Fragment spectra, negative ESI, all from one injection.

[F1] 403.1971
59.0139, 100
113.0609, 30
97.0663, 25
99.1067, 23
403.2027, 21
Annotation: Composition C19H31O9-; not identified further. (p = 0.99). RT = 1718 s Collision energy 30.
Peak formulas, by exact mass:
  59.0139 C2H3O2-
  97.0663 C6H9O-
  113.0609 C6H9O2-

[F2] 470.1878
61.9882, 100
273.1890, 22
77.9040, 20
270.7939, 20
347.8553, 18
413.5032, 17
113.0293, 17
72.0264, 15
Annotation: Unknown. RT = 1718 s Collision energy 30.

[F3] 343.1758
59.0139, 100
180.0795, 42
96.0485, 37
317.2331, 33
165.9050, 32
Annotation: Composition C17H27O7-; not identified further. (p = 0.91). RT = 1718 s Collision energy 30.
Peak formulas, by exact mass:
  59.0139 C2H3O2-
  180.0795 C10H12O3-•

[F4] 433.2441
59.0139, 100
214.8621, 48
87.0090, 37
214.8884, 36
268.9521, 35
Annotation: Composition C21H37O9-; not identified further. Another ion of the same compound would help confirm this. (p = 0.90). RT = 1719 s Collision energy 30.
Peak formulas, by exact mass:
  59.0139 C2H3O2-
  87.0090 C3H3O3-

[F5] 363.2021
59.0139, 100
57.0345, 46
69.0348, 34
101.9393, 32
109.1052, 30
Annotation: Composition C17H31O8-; not identified further. (p = 0.97). RT = 1719 s Collision energy 30.
Peak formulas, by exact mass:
  57.0345 C3H5O-
  59.0139 C2H3O2-
  69.0348 C4H5O-

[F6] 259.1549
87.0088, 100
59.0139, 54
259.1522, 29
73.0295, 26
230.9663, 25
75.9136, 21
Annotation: Composition C13H23O5-; not identified further. (p = 0.98). RT = 1720 s Collision energy 30.
Peak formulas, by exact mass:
  59.0139 C2H3O2-
  73.0295 C3H5O2-
  87.0088 C3H3O3-
  259.1522 precursor

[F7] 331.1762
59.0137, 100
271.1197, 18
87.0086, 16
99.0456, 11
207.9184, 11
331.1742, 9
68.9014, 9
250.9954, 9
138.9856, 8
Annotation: Composition C16H27O7-; not identified further. (p = 0.98). RT = 1720 s Collision energy 30.
Peak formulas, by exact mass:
  59.0137 C2H3O2-
  87.0086 C3H3O3-
  99.0456 C5H7O2-
  331.1742 precursor

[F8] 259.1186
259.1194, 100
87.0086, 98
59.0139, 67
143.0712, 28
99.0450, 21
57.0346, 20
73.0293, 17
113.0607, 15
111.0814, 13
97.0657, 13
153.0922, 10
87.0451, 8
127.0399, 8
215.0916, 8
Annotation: Composition C12H19O6-; not identified further. (p = 0.99). RT = 1720 s Collision energy 30.
Peak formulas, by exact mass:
  57.0346 C3H5O-
  59.0139 C2H3O2-
  73.0293 C3H5O2-
  87.0086 C3H3O3-
  87.0451 C4H7O2-
  97.0657 C6H9O-
  99.0450 C5H7O2-
  111.0814 C7H11O-
  113.0607 C6H9O2-
  127.0399 C6H7O3-
  143.0712 C7H11O3-
  153.0922 C9H13O2-
  215.0916 C10H15O5- (C2H4O lost)
  259.1194 precursor

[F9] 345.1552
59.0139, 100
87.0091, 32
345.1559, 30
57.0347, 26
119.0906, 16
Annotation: Composition C16H25O8-; not identified further. (p = 0.90). RT = 1720 s Collision energy 30.
Peak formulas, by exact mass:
  57.0347 C3H5O-
  59.0139 C2H3O2-
  87.0091 C3H3O3-
  345.1559 precursor

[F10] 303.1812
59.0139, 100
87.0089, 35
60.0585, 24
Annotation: Composition C15H27O6-; not identified further. (p = 0.91). RT = 1721 s Collision energy 30.
Peak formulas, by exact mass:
  59.0139 C2H3O2-
  87.0089 C3H3O3-

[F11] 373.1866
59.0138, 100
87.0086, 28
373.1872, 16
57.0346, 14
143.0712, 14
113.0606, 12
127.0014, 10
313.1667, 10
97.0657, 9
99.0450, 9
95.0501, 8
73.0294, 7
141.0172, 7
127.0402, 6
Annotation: Composition C18H29O8-; not identified further. (p = 0.94). RT = 1721 s Collision energy 30.
Peak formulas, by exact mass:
  57.0346 C3H5O-
  59.0138 C2H3O2-
  73.0294 C3H5O2-
  87.0086 C3H3O3-
  95.0501 C6H7O-
  97.0657 C6H9O-
  99.0450 C5H7O2-
  113.0606 C6H9O2-
  127.0402 C6H7O3-
  143.0712 C7H11O3-
  373.1872 precursor

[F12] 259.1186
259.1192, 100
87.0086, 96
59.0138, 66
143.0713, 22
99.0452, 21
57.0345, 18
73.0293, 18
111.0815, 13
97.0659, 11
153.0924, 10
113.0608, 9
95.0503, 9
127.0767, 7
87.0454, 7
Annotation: Composition C12H19O6-; not identified further. (p = 0.99). RT = 1726 s Collision energy 30.
Peak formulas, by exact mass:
  57.0345 C3H5O-
  59.0138 C2H3O2-
  73.0293 C3H5O2-
  87.0086 C3H3O3-
  87.0454 C4H7O2-
  95.0503 C6H7O-
  97.0659 C6H9O-
  99.0452 C5H7O2-
  111.0815 C7H11O-
  113.0608 C6H9O2-
  127.0767 C7H11O2-
  143.0713 C7H11O3-
  153.0924 C9H13O2-
  259.1192 precursor

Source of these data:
Organism: Caenorhabditis elegans
Mass spectrometer: Thermo Orbitrap ID-X Tribrid
Run details: time: day 1 adult; method: negative mode lipidomics, C18; material: whole worms (day 1 adults); medium: NGM plates with OP50, 51 mM NaCl; genotype: osm-8(dr170) ptr-23(dr180) double mutant; chromatography: Reversed phase; Thermo Accucore Vanquish C18+ UHPLC (100 x 2.1mm, 1.5um)
Project: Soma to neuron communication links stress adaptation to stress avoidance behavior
